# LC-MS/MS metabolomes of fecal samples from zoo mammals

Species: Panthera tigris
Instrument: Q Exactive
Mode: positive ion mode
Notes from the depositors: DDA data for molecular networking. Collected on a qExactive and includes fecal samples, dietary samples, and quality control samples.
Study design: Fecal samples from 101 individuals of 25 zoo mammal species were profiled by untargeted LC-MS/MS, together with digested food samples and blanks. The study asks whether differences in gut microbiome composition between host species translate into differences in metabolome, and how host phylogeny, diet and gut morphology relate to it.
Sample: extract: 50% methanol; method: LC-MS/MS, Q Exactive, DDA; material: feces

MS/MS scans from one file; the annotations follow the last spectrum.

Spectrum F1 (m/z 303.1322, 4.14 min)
257.128 (1.00) "C15H17N2O2+ (CH2O2 lost)"; 180.102 (0.96) "C10H14NO2+"; 285.123 (0.66) "C16H17N2O3+ (H2O lost)"; 124.076 (0.24) "C7H10NO+"; 243.113 (0.17) "C14H15N2O2+ (C2H4O2 lost)"; 229.133 (0.08) "C14H17N2O+ (C2H2O3 lost)"; 303.133 (0.05) "C16H19N2O4+ (precursor)"; 148.075 (0.03); 149.079 (0.03); 138.091 (0.02)
Spectrum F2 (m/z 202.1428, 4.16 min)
86.096 (1.00) "C5H12N+"; 132.102 (0.40) "C6H14NO2+ (C4H6O lost)"; 156.138 (0.14) "C9H18NO+ (CH2O2 lost)"; 71.049 (0.11) "C4H7O+"; 72.081 (0.09) "C4H10N+"; 118.086 (0.08) "C5H12NO2+ (C5H8O lost)"; 57.070 (0.07) "C4H9+"; 161.029 (0.03); 85.065 (0.02)
Spectrum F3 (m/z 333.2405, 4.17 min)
333.242 (1.00) "C21H33O3+ (precursor)"; 149.132 (0.25) "C11H17+"; 315.231 (0.18) "C21H31O2+ (H2O lost)"; 297.221 (0.16) "C21H29O+ (2 H2O lost)"; 255.210 (0.11) "C19H27+ (C2H6O3 lost)"; 279.210 (0.11) "C21H27+ (3 H2O lost)"; 135.117 (0.11) "C10H15+"; 95.086 (0.09) "C7H11+"; 273.221 (0.08) "C19H29O+ (C2H4O2 lost)"; 81.070 (0.07) "C6H9+"
Spectrum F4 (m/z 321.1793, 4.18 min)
168.102 (1.00) "C9H14NO2+"; 164.071 (0.88) "C9H10NO2+"; 258.112 (0.87) "C15H16NO3+ (C2H9NO lost)"; 150.091 (0.75) "C9H12NO+"; 178.086 (0.70) "C10H12NO2+"; 304.118 (0.45); 126.091 (0.45) "C7H12NO+"; 124.076 (0.43) "C7H10NO+"; 196.097 (0.43) "C10H14NO3+"; 166.086 (0.35) "C9H12NO2+"
Spectrum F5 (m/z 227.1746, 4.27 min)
86.096 (1.00) "C5H12N+"; 227.176 (0.62) "C12H23N2O2+ (precursor)"; 182.154 (0.41) "C11H20NO+ (CH3NO lost)"; 199.180 (0.17) "C11H23N2O+ (CO lost)"; 154.159 (0.14) "C10H20N+ (C2H3NO2 lost)"; 113.964 (0.11); 114.091 (0.11) "C6H12NO+"; 149.132 (0.10) "C11H17+ (CH6N2O2 lost)"; 181.950 (0.09); 163.940 (0.09)
Spectrum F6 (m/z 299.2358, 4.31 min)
299.236 (1.00) "C21H31O+ (precursor)"; 281.226 (0.52) "C21H29+ (H2O lost)"; 187.148 (0.19) "C14H19+"; 191.143 (0.16) "C13H19O+"; 147.117 (0.14) "C11H15+"; 173.132 (0.12) "C13H17+"; 81.070 (0.11) "C6H9+"; 165.127 (0.10) "C11H17O+"; 133.101 (0.10) "C10H13+"; 95.085 (0.09) "C7H11+"
Spectrum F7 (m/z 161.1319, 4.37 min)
161.132 (1.00) "C12H17+ (precursor)"; 119.086 (0.47) "C9H11+ (C3H6 lost)"; 133.101 (0.29) "C10H13+ (C2H4 lost)"; 105.070 (0.26) "C8H9+ (C4H8 lost)"; 91.054 (0.16) "C7H7+ (C5H10 lost)"; 144.081 (0.14); 138.034 (0.09); 81.070 (0.06) "C6H9+ (C6H8 lost)"; 93.070 (0.05) "C7H9+ (C5H8 lost)"; 69.070 (0.04) "C5H9+ (C7H8 lost)"
Spectrum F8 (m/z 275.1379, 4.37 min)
188.071 (1.00) "C11H10NO2+ (C4H9NO lost)"; 159.092 (0.51) "C10H11N2+"; 205.097 (0.15) "C11H13N2O2+ (C4H6O lost)"; 229.134 (0.15) "C14H17N2O+ (CH2O2 lost)"; 130.065 (0.09) "C9H8N+"; 146.060 (0.06) "C9H8NO+"; 187.087 (0.05) "C11H11N2O+ (C4H8O2 lost)"; 71.049 (0.04) "C4H7O+"; 215.179 (0.03); 147.117 (0.03)
Spectrum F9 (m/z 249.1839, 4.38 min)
71.086 (1.00) "C5H11+"; 99.080 (0.88) "C6H11O+"; 249.185 (0.87) "C16H25O2+ (precursor)"; 133.101 (0.56) "C10H13+"; 135.080 (0.39) "C9H11O+"; 151.112 (0.37) "C10H15O+ (C6H10O lost)"; 203.179 (0.34) "C15H23+ (CH2O2 lost)"; 231.174 (0.34) "C16H23O+ (H2O lost)"; 165.127 (0.27) "C11H17O+ (C5H8O lost)"; 147.117 (0.27) "C11H15+"
Spectrum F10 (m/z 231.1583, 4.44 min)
149.133 (1.00) "C11H17+ (CH6O4 lost)"; 184.134 (0.76); 93.070 (0.49) "C7H9+"; 81.070 (0.43) "C6H9+"; 105.963 (0.40); 95.086 (0.38) "C7H11+"; 113.096 (0.38) "C7H13O+"; 121.101 (0.36) "C9H13+"; 99.080 (0.35) "C6H11O+"; 213.164 (0.34)
Spectrum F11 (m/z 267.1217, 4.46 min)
165.055 (1.00) "C9H9O3+"; 211.060 (0.68) "C10H11O5+ (C4H8 lost)"; 207.101 (0.57) "C12H15O3+ (C2H4O2 lost)"; 193.049 (0.37) "C10H9O4+ (C4H10O lost)"; 221.117 (0.10) "C13H17O3+ (CH2O2 lost)"; 189.091 (0.07) "C12H13O2+ (C2H6O3 lost)"; 203.106 (0.07) "C13H15O2+ (CH2O2 + H2O lost)"; 267.122 (0.06) "C14H19O5+ (precursor)"; 153.055 (0.04); 149.096 (0.03)
Spectrum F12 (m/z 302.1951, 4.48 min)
231.159 (1.00) "C12H23O4+ (C3H5NO lost)"; 284.185 (0.77) "C15H26NO4+ (H2O lost)"; 180.102 (0.69); 90.055 (0.65) "C3H8NO2+"; 224.164 (0.48) "C13H22NO2+ (C2H6O3 lost)"; 266.175 (0.36) "C15H24NO3+ (2 H2O lost)"; 212.164 (0.32) "C12H22NO2+ (C3H6O3 lost)"; 149.133 (0.26) "C11H17+"; 167.143 (0.19) "C11H19O+"; 124.076 (0.16) "C7H10NO+"

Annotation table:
F1 (303.1322): Likely formula C16H18N2O4 ([M+H]+, ion C16H19N2O4+).
Chance of each structure for C16H18N2O4 [M+H]+: C=CC1=C(C)C(=CC2=C(C)C(CCC(=O)O)C(=O)N2)NC1=O, p=17%; something else, p=83%
F2 (202.1428): Likely formula C10H19NO3 ([M+H]+, ion C10H20NO3+).
F3 (333.2405): Composition C21H33O3+; not identified further.
F4 (321.1793): Likely formula C17H24N2O4 ([M+H]+, ion C17H25N2O4+).
F5 (227.1746): Likely formula C12H22N2O2 ([M+H]+, ion C12H23N2O2+).
Chance of each structure for C12H22N2O2 [M+H]+: Cyclo(L-leucyl-leucyl), CC(C)CC1NC(=O)C(CC(C)C)NC1=O, p=30%; Cyclo-(Leu-Ile), CCC(C)C1N=C(O)C(CC(C)C)N=C1O, p=10%; something else, p=60%
F6 (299.2358): Composition C21H31O+; not identified further. Likely class: Steroids and steroid derivatives.
F7 (161.1319): Composition C12H17+; not identified further. May be an in-source fragment.
F8 (275.1379): Composition C15H19N2O3+; not identified further. Likely class: Carboxylic acids and derivatives.
F9 (249.1839): Composition C16H25O2+; not identified further.
F10 (231.1583): Composition C12H23O4+; not identified further. May be an in-source fragment.
F11 (267.1217): Likely formula C14H18O5 ([M+H]+, ion C14H19O5+).
F12 (302.1951): Likely formula C15H27NO5 ([M+H]+, ion C15H28NO5+).
Chance of each structure for C15H27NO5 [M+H]+: O=C(O)CCCCCCCCCCC(=O)NCCC(=O)O (in silico), p=19%; 12-(1-carboxyethylamino)-12-oxododecanoic acid, CC(NC(=O)CCCCCCCCCCC(=O)O)C(=O)O (in silico), p=3%; something else, p=78%
